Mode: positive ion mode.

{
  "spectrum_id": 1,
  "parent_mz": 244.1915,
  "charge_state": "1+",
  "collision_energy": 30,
  "ms2": [[55.055, 10, "C4H7+"], [69.070, 10, "C5H9+"], [81.070, 21, "C6H9+"], [83.086, 40, "C6H11+"], [95.086, 15, "C7H11+"], [97.101, 42, "C7H13+"], [107.086, 16, "C8H11+"], [121.102, 20, "C9H13+"], [163.148, 60, "C12H19+ (loss of CH7NO3)"], [164.043, 21], [164.071, 15], [180.175, 12, "C12H22N+ (loss of CH2O2 + H2O)"], [181.159, 21, "C12H21O+ (loss of CH5NO2)"], [198.057, 11], [198.151, 20], [209.154, 14, "C13H21O2+ (loss of H2O + NH3)"], [226.181, 100, "C13H24NO2+ (loss of H2O)"], [241.034, 10]]
}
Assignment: Composition C13H26NO3+; not identified further. RT 1.3 min.

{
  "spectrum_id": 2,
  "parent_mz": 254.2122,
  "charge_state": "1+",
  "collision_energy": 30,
  "ms2": [[57.070, 9, "C4H9+"], [67.055, 9, "C5H7+"], [69.070, 15, "C5H9+"], [71.086, 8, "C5H11+"], [81.070, 12, "C6H9+"], [83.086, 11, "C6H11+"], [95.086, 23, "C7H11+"], [97.102, 9, "C7H13+"], [109.102, 19, "C8H13+"], [121.101, 13, "C9H13+"], [135.117, 12, "C10H15+"], [138.128, 10, "C9H16N+"], [152.144, 13, "C10H18N+"], [166.160, 7, "C11H20N+ (loss of C4H8O2)"], [191.180, 12, "C14H23+ (loss of CH5NO2)"], [208.207, 30, "C14H26N+ (loss of CH2O2)"], [226.217, 9, "C14H28NO+ (loss of CO)"], [254.212, 100, "C15H28NO2+ precursor"]]
}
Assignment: Composition C15H28NO2+; not identified further. RT 1.3 min.

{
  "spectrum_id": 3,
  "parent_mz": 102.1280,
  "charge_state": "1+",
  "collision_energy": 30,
  "ms2": [[58.055, 1], [58.066, 4, "C3H8N+ (loss of C3H8)"], [60.081, 35, "C3H10N+ (loss of C3H6)"], [74.060, 2], [74.097, 10, "C4H12N+ (loss of C2H4)"], [102.128, 100, "C6H16N+ precursor"]]
}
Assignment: Composition C6H16N+; not identified further. RT 1.3 min.

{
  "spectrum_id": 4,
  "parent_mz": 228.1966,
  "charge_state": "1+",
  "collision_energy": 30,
  "ms2": [[55.055, 13, "C4H7+"], [67.054, 25, "C5H7+"], [69.070, 17, "C5H9+"], [81.070, 32, "C6H9+"], [83.086, 43, "C6H11+"], [95.086, 100, "C7H11+"], [97.101, 32, "C7H13+"], [109.101, 63, "C8H13+"], [111.080, 13, "C7H11O+"], [119.086, 15, "C9H11+"], [133.102, 21, "C10H13+ (loss of C3H13NO2)"], [137.097, 12], [141.001, 13], [147.117, 10, "C11H15+ (loss of C2H11NO2)"], [175.149, 80, "C13H19+ (loss of 2 H2O + NH3)"], [193.159, 39, "C13H21O+ (loss of H2O + NH3)"], [211.169, 13, "C13H23O2+ (loss of NH3)"], [228.198, 18, "C13H26NO2+ precursor"]]
}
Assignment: Composition C13H26NO2+; not identified further. Class: Fatty Acyls. RT 1.3 min.

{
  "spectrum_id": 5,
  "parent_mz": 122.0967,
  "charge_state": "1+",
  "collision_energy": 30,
  "ms2": [[79.054, 1, "C6H7+ (loss of C2H5N)"], [81.070, 1, "C6H9+ (loss of C2H3N)"], [107.073, 1, "C7H9N+•"], [122.097, 100, "C8H12N+ precursor"]]
}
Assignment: Composition C8H12N+; not identified further. RT 1.3 min.

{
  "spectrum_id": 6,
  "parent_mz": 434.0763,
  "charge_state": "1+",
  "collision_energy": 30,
  "ms2": [[145.029, 1], [163.039, 100, "C9H7O3+"], [180.066, 2], [242.997, 27, "C9H7O6S+"], [337.093, 7, "C16H17O8+ (loss of H3NO3S)"], [354.119, 2]]
}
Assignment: Composition C16H20NO11S+; not identified further. RT 1.3 min.

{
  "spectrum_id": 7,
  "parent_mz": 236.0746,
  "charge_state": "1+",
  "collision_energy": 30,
  "ms2": [[51.917, 6], [75.104, 7], [95.049, 8, "C6H7O+"], [141.001, 33, "C6H5O2S+ (loss of C6H9N)"], [157.860, 7], [200.959, 9], [219.048, 100, "C12H11O2S+ (loss of NH3)"]]
}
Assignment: C12H10O2S, seen as [M+NH4]+; assigned to Diphenylsulfone, O=S(=O)(c1ccccc1)c1ccccc1. Class: Benzene and substituted derivatives. RT 1.3 min.
Possible structures for C12H10O2S [M+NH4]+ (probability): Diphenylsulfone, O=S(=O)(c1ccccc1)c1ccccc1: 94%; none of these: 6%

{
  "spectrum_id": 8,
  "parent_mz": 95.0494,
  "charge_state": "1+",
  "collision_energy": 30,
  "ms2": [[67.055, 65, "C5H7+ (loss of CO)"], [93.032, 12], [95.049, 100, "C6H7O+ precursor"]]
}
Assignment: Composition C6H7O+; not identified further. RT 1.4 min.
Possible structures for C6H6O [M+H]+ (probability): Phenol, Oc1ccccc1: 27%; bicyclo[3.1.0]hex-1(5)-en-6-one, O=c1c2c1CCC2: 3%; none of these: 70%

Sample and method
MS platform: Thermo Q Exactive Plus Orbitrap
Run details: method: HILIC, positive mode; run type: pooled QC; material: Jejunum
Data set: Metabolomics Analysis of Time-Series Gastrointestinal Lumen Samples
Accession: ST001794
